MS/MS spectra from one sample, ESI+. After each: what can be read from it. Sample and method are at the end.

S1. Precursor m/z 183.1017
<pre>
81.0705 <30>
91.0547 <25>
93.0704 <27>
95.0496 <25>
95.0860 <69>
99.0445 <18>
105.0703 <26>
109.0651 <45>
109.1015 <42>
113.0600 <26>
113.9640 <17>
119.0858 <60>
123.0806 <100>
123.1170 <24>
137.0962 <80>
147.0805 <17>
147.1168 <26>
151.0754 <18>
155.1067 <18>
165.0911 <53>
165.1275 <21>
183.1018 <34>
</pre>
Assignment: Ion formula C10H15O3+; adduct and structure open. Estimated probability 1.00. Eluted at 4.9 min.
Peak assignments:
- 81.0705 C6H9+
- 91.0547 C7H7+ (loss of C3H8O3)
- 93.0704 C7H9+ (loss of C3H6O3)
- 95.0496 C6H7O+ (loss of C4H8O2)
- 95.0860 C7H11+ (loss of C3H4O3)
- 99.0445 C5H7O2+ (loss of C5H8O)
- 105.0703 C8H9+ (loss of C2H6O3)
- 109.0651 C7H9O+ (loss of C3H6O2)
- 109.1015 C8H13+ (loss of C2H2O3)
- 113.0600 C6H9O2+ (loss of C4H6O)
- 119.0858 C9H11+ (loss of CH2O2 + H2O)
- 137.0962 C9H13O+ (loss of CH2O2)
- 147.0805 C10H11O+ (loss of 2 H2O)
- 151.0754 C9H11O2+ (loss of CH4O)
- 155.1067 C9H15O2+ (loss of CO)
- 165.0911 C10H13O2+ (loss of H2O)
- 183.1018 C10H15O3+ precursor

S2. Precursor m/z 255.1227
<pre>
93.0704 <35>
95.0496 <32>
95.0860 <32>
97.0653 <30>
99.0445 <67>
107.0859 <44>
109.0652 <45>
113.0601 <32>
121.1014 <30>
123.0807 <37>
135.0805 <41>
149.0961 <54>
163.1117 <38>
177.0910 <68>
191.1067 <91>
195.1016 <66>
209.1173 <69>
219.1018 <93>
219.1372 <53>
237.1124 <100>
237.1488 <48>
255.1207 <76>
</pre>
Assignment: No annotation. Eluted at 4.9 min.

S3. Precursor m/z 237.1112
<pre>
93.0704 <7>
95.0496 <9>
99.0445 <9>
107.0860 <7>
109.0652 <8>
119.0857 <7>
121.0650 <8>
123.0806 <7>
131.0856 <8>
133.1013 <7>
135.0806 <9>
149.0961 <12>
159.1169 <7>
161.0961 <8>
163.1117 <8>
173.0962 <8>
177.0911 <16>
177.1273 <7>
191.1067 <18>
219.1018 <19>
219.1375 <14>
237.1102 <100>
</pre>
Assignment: Level 3: related to the [M+H-H2O]+ ion of artemisinin, CC1CCC2C(C)C(=O)OC3OC4(C)CCC1C32OO4, with -C2H4 (-28.0313 Da). Ion formula C13H17O4+. The scaffold is a hypothesis. May be an in-source fragment of S2. Eluted at 4.9 min.
Peak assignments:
- 93.0704 C7H9+
- 95.0496 C6H7O+
- 99.0445 C5H7O2+
- 107.0860 C8H11+
- 109.0652 C7H9O+
- 119.0857 C9H11+
- 121.0650 C8H9O+
- 131.0856 C10H11+
- 133.1013 C10H13+
- 149.0961 C10H13O+ (loss of C3H4O3)
- 159.1169 C12H15+ (loss of CH2O4)
- 161.0961 C11H13O+ (loss of C2H4O3)
- 163.1117 C11H15O+ (loss of C2H2O3)
- 173.0962 C12H13O+ (loss of CH2O2 + H2O)
- 177.0911 C11H13O2+ (loss of C2H4O2)
- 191.1067 C12H15O2+ (loss of CH2O2)
- 219.1018 C13H15O3+ (loss of H2O)
- 237.1102 C13H17O4+ precursor

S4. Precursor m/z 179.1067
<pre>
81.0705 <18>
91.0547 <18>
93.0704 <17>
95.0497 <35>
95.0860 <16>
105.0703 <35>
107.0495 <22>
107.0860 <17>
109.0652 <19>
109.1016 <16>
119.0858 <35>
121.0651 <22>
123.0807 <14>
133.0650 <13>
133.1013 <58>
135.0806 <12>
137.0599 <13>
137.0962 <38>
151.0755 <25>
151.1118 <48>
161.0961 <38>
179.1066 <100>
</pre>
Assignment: Ion formula C11H15O2+; adduct and structure open. Estimated probability 1.00. Eluted at 4.9 min.
Peak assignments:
- 81.0705 C6H9+ (loss of C5H6O2)
- 91.0547 C7H7+ (loss of C4H8O2)
- 93.0704 C7H9+ (loss of C4H6O2)
- 95.0497 C6H7O+ (loss of C5H8O)
- 95.0860 C7H11+ (loss of C4H4O2)
- 105.0703 C8H9+ (loss of C3H6O2)
- 107.0495 C7H7O+ (loss of C4H8O)
- 107.0860 C8H11+ (loss of C3H4O2)
- 109.0652 C7H9O+ (loss of C4H6O)
- 109.1016 C8H13+ (loss of C3H2O2)
- 119.0858 C9H11+ (loss of C2H4O2)
- 121.0651 C8H9O+ (loss of C3H6O)
- 133.0650 C9H9O+ (loss of C2H6O)
- 133.1013 C10H13+ (loss of CH2O2)
- 137.0599 C8H9O2+ (loss of C3H6)
- 137.0962 C9H13O+ (loss of C2H2O)
- 151.0755 C9H11O2+ (loss of C2H4)
- 151.1118 C10H15O+ (loss of CO)
- 161.0961 C11H13O+ (loss of H2O)
- 179.1066 C11H15O2+ precursor

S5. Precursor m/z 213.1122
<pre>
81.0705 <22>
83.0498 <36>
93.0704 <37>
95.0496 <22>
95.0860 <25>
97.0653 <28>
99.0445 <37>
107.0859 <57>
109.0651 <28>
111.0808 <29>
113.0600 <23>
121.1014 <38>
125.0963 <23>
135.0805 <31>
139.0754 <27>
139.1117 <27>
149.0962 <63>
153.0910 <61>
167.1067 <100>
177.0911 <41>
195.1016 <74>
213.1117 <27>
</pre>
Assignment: Ion formula C11H17O4+; adduct and structure open. Estimated probability 1.00. Eluted at 5.0 min.
Peak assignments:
- 81.0705 C6H9+
- 83.0498 C5H7O+
- 93.0704 C7H9+
- 95.0496 C6H7O+
- 95.0860 C7H11+
- 97.0653 C6H9O+
- 99.0445 C5H7O2+
- 107.0859 C8H11+
- 109.0651 C7H9O+
- 111.0808 C7H11O+
- 113.0600 C6H9O2+
- 125.0963 C8H13O+ (loss of C3H4O3)
- 139.0754 C8H11O2+ (loss of C3H6O2)
- 139.1117 C9H15O+ (loss of C2H2O3)
- 149.0962 C10H13O+ (loss of CH2O2 + H2O)
- 153.0910 C9H13O2+ (loss of C2H4O2)
- 167.1067 C10H15O2+ (loss of CH2O2)
- 177.0911 C11H13O2+ (loss of 2 H2O)
- 195.1016 C11H15O3+ (loss of H2O)
- 213.1117 C11H17O4+ precursor

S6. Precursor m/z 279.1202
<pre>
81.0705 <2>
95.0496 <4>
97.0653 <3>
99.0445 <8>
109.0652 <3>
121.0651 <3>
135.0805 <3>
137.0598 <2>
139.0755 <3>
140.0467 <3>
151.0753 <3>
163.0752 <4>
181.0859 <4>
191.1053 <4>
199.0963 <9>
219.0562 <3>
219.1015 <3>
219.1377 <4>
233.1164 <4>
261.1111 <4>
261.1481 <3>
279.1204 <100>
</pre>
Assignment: Ion C13H20NaO5+, likely [M+Na]+ of C13H20O5; structure open. Estimated probability 0.94. Eluted at 5.0 min.
Peak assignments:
- 81.0705 C6H9+
- 95.0496 C6H7O+
- 97.0653 C6H9O+
- 99.0445 C5H7O2+
- 109.0652 C7H9O+
- 121.0651 C8H9O+
- 137.0598 C8H9O2+
- 139.0755 C8H11O2+
- 140.0467 C7H8O3+•
- 151.0753 C9H11O2+
- 163.0752 C10H11O2+
- 181.0859 C10H13O3+ (loss of C3H7NaO2)
- 191.1053 C10H16NaO2+ (loss of C3H4O3)
- 199.0963 C10H15O4+ (loss of C3H5NaO)
- 219.1015 C13H15O3+ (loss of H5NaO2)
- 261.1111 C13H18NaO4+ (loss of H2O)
- 279.1204 C13H20NaO5+ precursor

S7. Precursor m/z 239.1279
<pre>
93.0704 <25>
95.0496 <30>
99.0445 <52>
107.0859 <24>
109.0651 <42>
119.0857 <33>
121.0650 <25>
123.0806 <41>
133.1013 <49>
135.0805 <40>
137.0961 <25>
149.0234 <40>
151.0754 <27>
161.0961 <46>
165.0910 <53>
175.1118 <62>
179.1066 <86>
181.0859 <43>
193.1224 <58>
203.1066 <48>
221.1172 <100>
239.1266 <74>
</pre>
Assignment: Level 3: related to the [M+H-H2O]+ ion of artemisinin, CC1CCC2C(C)C(=O)OC3OC4(C)CCC1C32OO4, with -C2H2 (-26.0157 Da). That gives C13H19O4+. The formula is firmer than the structure. Eluted at 5.0 min.
Peak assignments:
- 93.0704 C7H9+
- 95.0496 C6H7O+
- 99.0445 C5H7O2+
- 107.0859 C8H11+
- 109.0651 C7H9O+
- 119.0857 C9H11+
- 121.0650 C8H9O+
- 133.1013 C10H13+
- 137.0961 C9H13O+
- 151.0754 C9H11O2+ (loss of C4H8O2)
- 161.0961 C11H13O+ (loss of C2H6O3)
- 165.0910 C10H13O2+ (loss of C3H6O2)
- 175.1118 C12H15O+ (loss of CH2O2 + H2O)
- 179.1066 C11H15O2+ (loss of C2H4O2)
- 181.0859 C10H13O3+ (loss of C3H6O)
- 193.1224 C12H17O2+ (loss of CH2O2)
- 203.1066 C13H15O2+ (loss of 2 H2O)
- 221.1172 C13H17O3+ (loss of H2O)
- 239.1266 C13H19O4+ precursor

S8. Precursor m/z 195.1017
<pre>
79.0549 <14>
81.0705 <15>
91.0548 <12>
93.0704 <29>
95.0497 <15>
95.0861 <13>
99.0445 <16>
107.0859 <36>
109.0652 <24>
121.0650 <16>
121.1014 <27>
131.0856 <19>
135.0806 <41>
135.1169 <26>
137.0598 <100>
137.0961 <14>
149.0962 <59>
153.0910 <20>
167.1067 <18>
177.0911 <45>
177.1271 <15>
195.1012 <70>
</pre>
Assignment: Ion formula C11H15O3+; adduct and structure open. Estimated probability 1.00. Eluted at 5.0 min.
Peak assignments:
- 79.0549 C6H7+
- 81.0705 C6H9+
- 91.0548 C7H7+
- 93.0704 C7H9+
- 95.0497 C6H7O+
- 95.0861 C7H11+
- 99.0445 C5H7O2+ (loss of C6H8O)
- 107.0859 C8H11+ (loss of C3H4O3)
- 109.0652 C7H9O+ (loss of C4H6O2)
- 121.0650 C8H9O+ (loss of C3H6O2)
- 131.0856 C10H11+ (loss of CH2O2 + H2O)
- 137.0598 C8H9O2+ (loss of C3H6O)
- 137.0961 C9H13O+ (loss of C2H2O2)
- 149.0962 C10H13O+ (loss of CH2O2)
- 153.0910 C9H13O2+ (loss of C2H2O)
- 167.1067 C10H15O2+ (loss of CO)
- 177.0911 C11H13O2+ (loss of H2O)
- 195.1012 C11H15O3+ precursor

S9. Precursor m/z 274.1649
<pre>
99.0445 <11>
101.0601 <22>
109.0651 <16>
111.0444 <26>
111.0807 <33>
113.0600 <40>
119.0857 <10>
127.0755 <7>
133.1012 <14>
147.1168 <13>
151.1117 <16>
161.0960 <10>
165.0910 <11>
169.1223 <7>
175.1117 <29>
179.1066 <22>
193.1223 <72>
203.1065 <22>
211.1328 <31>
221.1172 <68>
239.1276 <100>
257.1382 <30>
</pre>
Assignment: Ion formula C13H24NO5+; adduct and structure open. Estimated probability 1.00. Eluted at 5.0 min.
Peak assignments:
- 99.0445 C5H7O2+
- 101.0601 C5H9O2+
- 109.0651 C7H9O+
- 111.0444 C6H7O2+
- 111.0807 C7H11O+
- 113.0600 C6H9O2+
- 119.0857 C9H11+
- 127.0755 C7H11O2+
- 133.1012 C10H13+
- 147.1168 C11H15+
- 151.1117 C10H15O+
- 161.0960 C11H13O+
- 165.0910 C10H13O2+
- 169.1223 C10H17O2+
- 175.1117 C12H15O+ (loss of CH9NO4)
- 179.1066 C11H15O2+ (loss of C2H9NO3)
- 193.1223 C12H17O2+ (loss of CH7NO3)
- 203.1065 C13H15O2+ (loss of H9NO3)
- 211.1328 C12H19O3+ (loss of CH5NO2)
- 221.1172 C13H17O3+ (loss of 2 H2O + NH3)
- 239.1276 C13H19O4+ (loss of H2O + NH3)
- 257.1382 C13H21O5+ (loss of NH3)

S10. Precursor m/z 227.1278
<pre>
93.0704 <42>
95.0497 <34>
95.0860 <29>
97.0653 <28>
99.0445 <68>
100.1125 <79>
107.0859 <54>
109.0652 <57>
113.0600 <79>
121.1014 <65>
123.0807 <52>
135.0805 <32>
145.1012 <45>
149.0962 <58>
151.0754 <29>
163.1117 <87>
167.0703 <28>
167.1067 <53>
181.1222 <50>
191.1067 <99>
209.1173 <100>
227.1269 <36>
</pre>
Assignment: Ion C12H19O4+, likely [M+H]+ of C12H18O4; structure open. Estimated probability 0.94. Eluted at 5.0 min.
Peak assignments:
- 93.0704 C7H9+
- 95.0497 C6H7O+
- 95.0860 C7H11+
- 97.0653 C6H9O+
- 99.0445 C5H7O2+
- 107.0859 C8H11+
- 109.0652 C7H9O+
- 113.0600 C6H9O2+
- 145.1012 C11H13+ (loss of CH6O4)
- 149.0962 C10H13O+ (loss of C2H6O3)
- 151.0754 C9H11O2+ (loss of C3H8O2)
- 163.1117 C11H15O+ (loss of CH2O2 + H2O)
- 167.0703 C9H11O3+ (loss of C3H8O)
- 167.1067 C10H15O2+ (loss of C2H4O2)
- 181.1222 C11H17O2+ (loss of CH2O2)
- 191.1067 C12H15O2+ (loss of 2 H2O)
- 209.1173 C12H17O3+ (loss of H2O)
- 227.1269 C12H19O4+ precursor

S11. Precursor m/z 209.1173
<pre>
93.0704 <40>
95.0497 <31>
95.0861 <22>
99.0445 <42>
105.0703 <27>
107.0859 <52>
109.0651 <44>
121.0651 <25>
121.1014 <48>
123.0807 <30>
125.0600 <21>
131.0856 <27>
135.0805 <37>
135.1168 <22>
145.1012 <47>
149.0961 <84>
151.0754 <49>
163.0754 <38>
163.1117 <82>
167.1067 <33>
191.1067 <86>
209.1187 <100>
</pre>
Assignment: Ion formula C12H17O3+; adduct and structure open. Estimated probability 0.99. Eluted at 5.0 min.
Peak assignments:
- 93.0704 C7H9+
- 95.0497 C6H7O+
- 95.0861 C7H11+
- 99.0445 C5H7O2+
- 105.0703 C8H9+
- 107.0859 C8H11+
- 109.0651 C7H9O+
- 121.0651 C8H9O+ (loss of C4H8O2)
- 125.0600 C7H9O2+ (loss of C5H8O)
- 131.0856 C10H11+ (loss of C2H6O3)
- 135.1168 C10H15+ (loss of C2H2O3)
- 145.1012 C11H13+ (loss of CH2O2 + H2O)
- 149.0961 C10H13O+ (loss of C2H4O2)
- 151.0754 C9H11O2+ (loss of C3H6O)
- 163.0754 C10H11O2+ (loss of C2H6O)
- 163.1117 C11H15O+ (loss of CH2O2)
- 167.1067 C10H15O2+ (loss of C2H2O)
- 191.1067 C12H15O2+ (loss of H2O)
- 209.1187 C12H17O3+ precursor

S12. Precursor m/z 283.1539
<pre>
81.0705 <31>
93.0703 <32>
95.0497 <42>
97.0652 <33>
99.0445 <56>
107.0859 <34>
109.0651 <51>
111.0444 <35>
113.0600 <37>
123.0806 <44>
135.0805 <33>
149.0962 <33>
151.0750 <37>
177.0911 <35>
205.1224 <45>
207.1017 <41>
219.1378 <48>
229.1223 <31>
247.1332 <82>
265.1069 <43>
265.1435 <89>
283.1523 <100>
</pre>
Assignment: Unassigned. Eluted at 5.0 min.

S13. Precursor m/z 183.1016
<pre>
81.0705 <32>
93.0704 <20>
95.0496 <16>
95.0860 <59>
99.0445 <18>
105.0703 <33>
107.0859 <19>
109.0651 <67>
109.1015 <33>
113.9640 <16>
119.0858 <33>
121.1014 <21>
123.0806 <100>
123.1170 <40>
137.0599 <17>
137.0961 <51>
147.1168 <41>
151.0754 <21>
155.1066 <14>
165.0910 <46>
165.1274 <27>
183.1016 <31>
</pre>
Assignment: Ion formula C10H15O3+; adduct and structure open. Estimated probability 0.99. Eluted at 5.0 min.
Peak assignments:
- 81.0705 C6H9+
- 93.0704 C7H9+ (loss of C3H6O3)
- 95.0496 C6H7O+ (loss of C4H8O2)
- 95.0860 C7H11+ (loss of C3H4O3)
- 99.0445 C5H7O2+ (loss of C5H8O)
- 105.0703 C8H9+ (loss of C2H6O3)
- 107.0859 C8H11+ (loss of C2H4O3)
- 109.0651 C7H9O+ (loss of C3H6O2)
- 109.1015 C8H13+ (loss of C2H2O3)
- 119.0858 C9H11+ (loss of CH2O2 + H2O)
- 137.0599 C8H9O2+ (loss of C2H6O)
- 137.0961 C9H13O+ (loss of CH2O2)
- 151.0754 C9H11O2+ (loss of CH4O)
- 155.1066 C9H15O2+ (loss of CO)
- 165.0910 C10H13O2+ (loss of H2O)
- 183.1016 C10H15O3+ precursor

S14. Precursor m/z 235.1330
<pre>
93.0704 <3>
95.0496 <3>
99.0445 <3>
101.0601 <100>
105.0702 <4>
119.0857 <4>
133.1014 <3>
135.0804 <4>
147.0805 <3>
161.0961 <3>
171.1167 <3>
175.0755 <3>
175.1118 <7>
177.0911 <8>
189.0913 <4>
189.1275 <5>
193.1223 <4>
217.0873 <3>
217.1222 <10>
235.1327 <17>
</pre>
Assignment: Ion formula C14H19O3+; adduct and structure open. Estimated probability 1.00. Eluted at 5.0 min.
Peak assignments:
- 101.0601 C5H9O2+
- 175.1118 C12H15O+ (loss of C2H4O2)
- 177.0911 C11H13O2+ (loss of C3H6O)
- 189.0913 C12H13O2+ (loss of C2H6O)
- 189.1275 C13H17O+ (loss of CH2O2)
- 217.1222 C14H17O2+ (loss of H2O)
- 235.1327 C14H19O3+ precursor

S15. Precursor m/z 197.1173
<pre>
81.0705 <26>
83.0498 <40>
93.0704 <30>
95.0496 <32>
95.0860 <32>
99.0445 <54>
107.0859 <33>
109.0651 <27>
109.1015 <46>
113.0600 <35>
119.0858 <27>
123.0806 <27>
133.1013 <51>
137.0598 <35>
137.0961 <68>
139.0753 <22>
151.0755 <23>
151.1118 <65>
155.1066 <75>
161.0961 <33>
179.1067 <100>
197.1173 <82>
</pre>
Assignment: Ion C11H17O3+, likely [M+H]+ of C11H16O3; structure open. Estimated probability 0.76. Eluted at 5.0 min.
Peak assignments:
- 81.0705 C6H9+
- 83.0498 C5H7O+
- 93.0704 C7H9+
- 95.0496 C6H7O+
- 95.0860 C7H11+
- 99.0445 C5H7O2+ (loss of C6H10O)
- 107.0859 C8H11+ (loss of C3H6O3)
- 109.0651 C7H9O+ (loss of C4H8O2)
- 109.1015 C8H13+ (loss of C3H4O3)
- 113.0600 C6H9O2+ (loss of C5H8O)
- 119.0858 C9H11+ (loss of C2H6O3)
- 133.1013 C10H13+ (loss of CH2O2 + H2O)
- 137.0598 C8H9O2+ (loss of C3H8O)
- 137.0961 C9H13O+ (loss of C2H4O2)
- 139.0753 C8H11O2+ (loss of C3H6O)
- 151.0755 C9H11O2+ (loss of C2H6O)
- 151.1118 C10H15O+ (loss of CH2O2)
- 155.1066 C9H15O2+ (loss of C2H2O)
- 161.0961 C11H13O+ (loss of 2 H2O)
- 179.1067 C11H15O2+ (loss of H2O)
- 197.1173 C11H17O3+ precursor
Chance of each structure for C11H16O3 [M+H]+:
- Loliolide, CC1(C)CC(O)CC2(C)OC(=O)C=C12 0.10
- none of these 0.90

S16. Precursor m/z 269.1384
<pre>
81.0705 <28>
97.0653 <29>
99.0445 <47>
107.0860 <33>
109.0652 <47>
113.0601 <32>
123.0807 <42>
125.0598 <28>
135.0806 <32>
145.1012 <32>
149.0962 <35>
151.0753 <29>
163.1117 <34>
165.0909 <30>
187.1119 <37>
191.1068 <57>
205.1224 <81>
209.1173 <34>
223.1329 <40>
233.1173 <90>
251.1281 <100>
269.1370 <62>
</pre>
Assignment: Unknown. Eluted at 5.0 min.

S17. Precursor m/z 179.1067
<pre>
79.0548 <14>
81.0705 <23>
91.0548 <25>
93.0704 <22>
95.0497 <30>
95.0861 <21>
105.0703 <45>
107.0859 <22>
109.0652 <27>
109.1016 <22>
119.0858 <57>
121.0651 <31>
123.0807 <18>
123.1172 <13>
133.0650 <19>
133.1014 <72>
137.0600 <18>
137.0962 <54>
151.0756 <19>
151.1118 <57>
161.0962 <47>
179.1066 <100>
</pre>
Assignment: Ion formula C11H15O2+; adduct and structure open. Estimated probability 1.00. Eluted at 5.0 min.
Peak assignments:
- 79.0548 C6H7+
- 81.0705 C6H9+ (loss of C5H6O2)
- 91.0548 C7H7+ (loss of C4H8O2)
- 93.0704 C7H9+ (loss of C4H6O2)
- 95.0497 C6H7O+ (loss of C5H8O)
- 95.0861 C7H11+ (loss of C4H4O2)
- 105.0703 C8H9+ (loss of C3H6O2)
- 107.0859 C8H11+ (loss of C3H4O2)
- 109.0652 C7H9O+ (loss of C4H6O)
- 109.1016 C8H13+ (loss of C3H2O2)
- 119.0858 C9H11+ (loss of C2H4O2)
- 121.0651 C8H9O+ (loss of C3H6O)
- 123.1172 C9H15+ (loss of C2O2)
- 133.0650 C9H9O+ (loss of C2H6O)
- 133.1014 C10H13+ (loss of CH2O2)
- 137.0600 C8H9O2+ (loss of C3H6)
- 137.0962 C9H13O+ (loss of C2H2O)
- 151.0756 C9H11O2+ (loss of C2H4)
- 151.1118 C10H15O+ (loss of CO)
- 161.0962 C11H13O+ (loss of H2O)
- 179.1066 C11H15O2+ precursor

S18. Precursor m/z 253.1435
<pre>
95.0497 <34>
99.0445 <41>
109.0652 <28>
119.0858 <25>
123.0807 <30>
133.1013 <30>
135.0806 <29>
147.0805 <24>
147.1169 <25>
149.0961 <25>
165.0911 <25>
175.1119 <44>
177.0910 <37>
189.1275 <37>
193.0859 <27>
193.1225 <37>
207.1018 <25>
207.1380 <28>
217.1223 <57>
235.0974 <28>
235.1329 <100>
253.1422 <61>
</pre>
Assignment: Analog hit: artemisinin | CC1CCC2C(C)C(=O)OC3OC4(C)CCC1C32OO4 | [M+H-H2O]+ | delta -12.0000 | -C. That gives C14H21O4+. The scaffold is a hypothesis. Eluted at 5.0 min.
Peak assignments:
- 95.0497 C6H7O+
- 99.0445 C5H7O2+
- 109.0652 C7H9O+
- 119.0858 C9H11+
- 133.1013 C10H13+
- 147.0805 C10H11O+
- 147.1169 C11H15+
- 149.0961 C10H13O+
- 165.0911 C10H13O2+ (loss of C4H8O2)
- 175.1119 C12H15O+ (loss of C2H6O3)
- 177.0910 C11H13O2+ (loss of C3H8O2)
- 189.1275 C13H17O+ (loss of CH2O2 + H2O)
- 193.1225 C12H17O2+ (loss of C2H4O2)
- 207.1018 C12H15O3+ (loss of C2H6O)
- 207.1380 C13H19O2+ (loss of CH2O2)
- 217.1223 C14H17O2+ (loss of 2 H2O)
- 235.1329 C14H19O3+ (loss of H2O)
- 253.1422 C14H21O4+ precursor

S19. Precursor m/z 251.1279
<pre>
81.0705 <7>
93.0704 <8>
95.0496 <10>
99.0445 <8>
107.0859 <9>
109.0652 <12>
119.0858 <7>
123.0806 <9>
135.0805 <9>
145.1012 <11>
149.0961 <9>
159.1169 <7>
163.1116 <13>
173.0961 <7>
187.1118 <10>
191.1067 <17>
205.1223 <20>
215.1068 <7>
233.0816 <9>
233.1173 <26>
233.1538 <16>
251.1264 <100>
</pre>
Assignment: No annotation. Eluted at 5.1 min.

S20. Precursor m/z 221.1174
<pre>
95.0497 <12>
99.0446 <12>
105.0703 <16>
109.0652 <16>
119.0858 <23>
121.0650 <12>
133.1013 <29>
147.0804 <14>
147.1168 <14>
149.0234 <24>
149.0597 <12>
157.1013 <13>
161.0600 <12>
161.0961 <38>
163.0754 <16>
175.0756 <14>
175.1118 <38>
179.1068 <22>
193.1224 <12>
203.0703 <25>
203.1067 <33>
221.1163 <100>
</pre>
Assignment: Ion formula C13H17O3+; adduct and structure open. Estimated probability 1.00. Eluted at 5.1 min.
Peak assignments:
- 95.0497 C6H7O+
- 99.0446 C5H7O2+
- 105.0703 C8H9+
- 109.0652 C7H9O+
- 119.0858 C9H11+
- 121.0650 C8H9O+
- 133.1013 C10H13+ (loss of C3H4O3)
- 147.0804 C10H11O+ (loss of C3H6O2)
- 147.1168 C11H15+ (loss of C2H2O3)
- 149.0234 C8H5O3+ (loss of C5H12)
- 149.0597 C9H9O2+ (loss of C4H8O)
- 157.1013 C12H13+ (loss of CH2O2 + H2O)
- 161.0600 C10H9O2+ (loss of C3H8O)
- 161.0961 C11H13O+ (loss of C2H4O2)
- 163.0754 C10H11O2+ (loss of C3H6O)
- 175.0756 C11H11O2+ (loss of C2H6O)
- 175.1118 C12H15O+ (loss of CH2O2)
- 179.1068 C11H15O2+ (loss of C2H2O)
- 193.1224 C12H17O2+ (loss of CO)
- 203.1067 C13H15O2+ (loss of H2O)
- 221.1163 C13H17O3+ precursor

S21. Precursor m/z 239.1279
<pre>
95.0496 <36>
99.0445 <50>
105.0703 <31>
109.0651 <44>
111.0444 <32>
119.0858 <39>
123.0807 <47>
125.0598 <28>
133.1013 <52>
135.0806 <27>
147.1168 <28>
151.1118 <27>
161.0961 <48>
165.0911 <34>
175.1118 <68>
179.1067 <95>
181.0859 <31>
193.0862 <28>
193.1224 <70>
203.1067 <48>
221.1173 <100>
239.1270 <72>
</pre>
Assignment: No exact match. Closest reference: artemisinin, CC1CCC2C(C)C(=O)OC3OC4(C)CCC1C32OO4 ([M+H-H2O]+ 265.1434), shifted by -26.0157 (-C2H2). That gives C13H19O4+. Treat the relationship as a lead only. Eluted at 5.1 min.
Peak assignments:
- 95.0496 C6H7O+
- 99.0445 C5H7O2+
- 105.0703 C8H9+
- 109.0651 C7H9O+
- 119.0858 C9H11+
- 125.0598 C7H9O2+
- 133.1013 C10H13+
- 147.1168 C11H15+ (loss of C2H4O4)
- 151.1118 C10H15O+ (loss of C3H4O3)
- 161.0961 C11H13O+ (loss of C2H6O3)
- 165.0911 C10H13O2+ (loss of C3H6O2)
- 175.1118 C12H15O+ (loss of CH2O2 + H2O)
- 179.1067 C11H15O2+ (loss of C2H4O2)
- 181.0859 C10H13O3+ (loss of C3H6O)
- 193.1224 C12H17O2+ (loss of CH2O2)
- 203.1067 C13H15O2+ (loss of 2 H2O)
- 221.1173 C13H17O3+ (loss of H2O)
- 239.1270 C13H19O4+ precursor

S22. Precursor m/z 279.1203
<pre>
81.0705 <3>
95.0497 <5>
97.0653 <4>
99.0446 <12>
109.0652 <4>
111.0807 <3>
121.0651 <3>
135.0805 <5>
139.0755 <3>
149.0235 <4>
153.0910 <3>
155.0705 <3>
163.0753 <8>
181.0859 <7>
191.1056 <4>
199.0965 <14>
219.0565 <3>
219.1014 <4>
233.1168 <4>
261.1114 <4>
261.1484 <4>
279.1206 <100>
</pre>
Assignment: Ion C13H20NaO5+, likely [M+Na]+ of C13H20O5; structure open. Estimated probability 0.95. Eluted at 5.1 min.
Peak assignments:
- 81.0705 C6H9+
- 95.0497 C6H7O+
- 97.0653 C6H9O+
- 99.0446 C5H7O2+
- 109.0652 C7H9O+
- 111.0807 C7H11O+
- 121.0651 C8H9O+
- 139.0755 C8H11O2+
- 149.0235 C8H5O3+
- 153.0910 C9H13O2+
- 155.0705 C8H11O3+
- 163.0753 C10H11O2+
- 181.0859 C10H13O3+ (loss of C3H7NaO2)
- 191.1056 C10H16NaO2+ (loss of C3H4O3)
- 199.0965 C10H15O4+ (loss of C3H5NaO)
- 219.1014 C13H15O3+ (loss of H5NaO2)
- 279.1206 C13H20NaO5+ precursor

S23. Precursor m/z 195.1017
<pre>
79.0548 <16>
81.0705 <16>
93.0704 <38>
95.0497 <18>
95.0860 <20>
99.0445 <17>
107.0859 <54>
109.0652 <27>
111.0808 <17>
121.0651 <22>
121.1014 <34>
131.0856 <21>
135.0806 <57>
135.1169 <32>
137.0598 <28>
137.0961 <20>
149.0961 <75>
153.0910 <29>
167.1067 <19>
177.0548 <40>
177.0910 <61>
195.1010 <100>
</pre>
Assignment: Ion formula C11H15O3+; adduct and structure open. Estimated probability 1.00. Eluted at 5.1 min.
Peak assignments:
- 79.0548 C6H7+
- 81.0705 C6H9+
- 93.0704 C7H9+
- 95.0497 C6H7O+
- 95.0860 C7H11+
- 99.0445 C5H7O2+ (loss of C6H8O)
- 107.0859 C8H11+ (loss of C3H4O3)
- 109.0652 C7H9O+ (loss of C4H6O2)
- 111.0808 C7H11O+ (loss of C4H4O2)
- 121.0651 C8H9O+ (loss of C3H6O2)
- 131.0856 C10H11+ (loss of CH2O2 + H2O)
- 137.0598 C8H9O2+ (loss of C3H6O)
- 137.0961 C9H13O+ (loss of C2H2O2)
- 149.0961 C10H13O+ (loss of CH2O2)
- 153.0910 C9H13O2+ (loss of C2H2O)
- 167.1067 C10H15O2+ (loss of CO)
- 177.0910 C11H13O2+ (loss of H2O)
- 195.1010 C11H15O3+ precursor

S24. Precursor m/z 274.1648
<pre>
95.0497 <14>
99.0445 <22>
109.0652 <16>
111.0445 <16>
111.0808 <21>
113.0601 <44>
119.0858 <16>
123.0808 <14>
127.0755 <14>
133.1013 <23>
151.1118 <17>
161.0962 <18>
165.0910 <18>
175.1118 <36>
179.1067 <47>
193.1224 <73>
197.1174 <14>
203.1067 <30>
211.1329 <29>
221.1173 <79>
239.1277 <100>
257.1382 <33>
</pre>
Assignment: Ion formula C13H24NO5+; adduct and structure open. Estimated probability 1.00. Eluted at 5.1 min.
Peak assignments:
- 95.0497 C6H7O+
- 99.0445 C5H7O2+
- 109.0652 C7H9O+
- 111.0445 C6H7O2+
- 111.0808 C7H11O+
- 113.0601 C6H9O2+
- 119.0858 C9H11+
- 127.0755 C7H11O2+
- 133.1013 C10H13+
- 151.1118 C10H15O+
- 161.0962 C11H13O+
- 165.0910 C10H13O2+
- 175.1118 C12H15O+ (loss of CH9NO4)
- 179.1067 C11H15O2+ (loss of C2H9NO3)
- 193.1224 C12H17O2+ (loss of CH7NO3)
- 197.1174 C11H17O3+ (loss of C2H7NO2)
- 203.1067 C13H15O2+ (loss of H9NO3)
- 211.1329 C12H19O3+ (loss of CH5NO2)
- 221.1173 C13H17O3+ (loss of 2 H2O + NH3)
- 239.1277 C13H19O4+ (loss of H2O + NH3)
- 257.1382 C13H21O5+ (loss of NH3)

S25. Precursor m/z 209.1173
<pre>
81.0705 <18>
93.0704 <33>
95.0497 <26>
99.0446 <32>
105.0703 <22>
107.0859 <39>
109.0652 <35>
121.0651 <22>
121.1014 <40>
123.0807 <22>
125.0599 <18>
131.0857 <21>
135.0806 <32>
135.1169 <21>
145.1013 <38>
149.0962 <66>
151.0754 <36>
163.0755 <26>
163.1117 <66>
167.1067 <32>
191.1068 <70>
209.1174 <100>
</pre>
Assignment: Ion formula C12H17O3+; adduct and structure open. Estimated probability 1.00. Eluted at 5.1 min.
Peak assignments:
- 81.0705 C6H9+
- 93.0704 C7H9+
- 95.0497 C6H7O+
- 99.0446 C5H7O2+
- 105.0703 C8H9+
- 107.0859 C8H11+
- 109.0652 C7H9O+
- 121.0651 C8H9O+ (loss of C4H8O2)
- 125.0599 C7H9O2+ (loss of C5H8O)
- 131.0857 C10H11+ (loss of C2H6O3)
- 135.1169 C10H15+ (loss of C2H2O3)
- 145.1013 C11H13+ (loss of CH2O2 + H2O)
- 149.0962 C10H13O+ (loss of C2H4O2)
- 151.0754 C9H11O2+ (loss of C3H6O)
- 163.0755 C10H11O2+ (loss of C2H6O)
- 163.1117 C11H15O+ (loss of CH2O2)
- 167.1067 C10H15O2+ (loss of C2H2O)
- 191.1068 C12H15O2+ (loss of H2O)
- 209.1174 C12H17O3+ precursor

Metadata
Source given for the study: Lingulodinium
Mass spectrometer: Q Exactive
Preparation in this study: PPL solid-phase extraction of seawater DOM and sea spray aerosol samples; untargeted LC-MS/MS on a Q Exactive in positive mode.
Method: positive mode
Material: sea spray aerosol (PPL extracted)
Setting: coastal pier, red tide bloom
Study: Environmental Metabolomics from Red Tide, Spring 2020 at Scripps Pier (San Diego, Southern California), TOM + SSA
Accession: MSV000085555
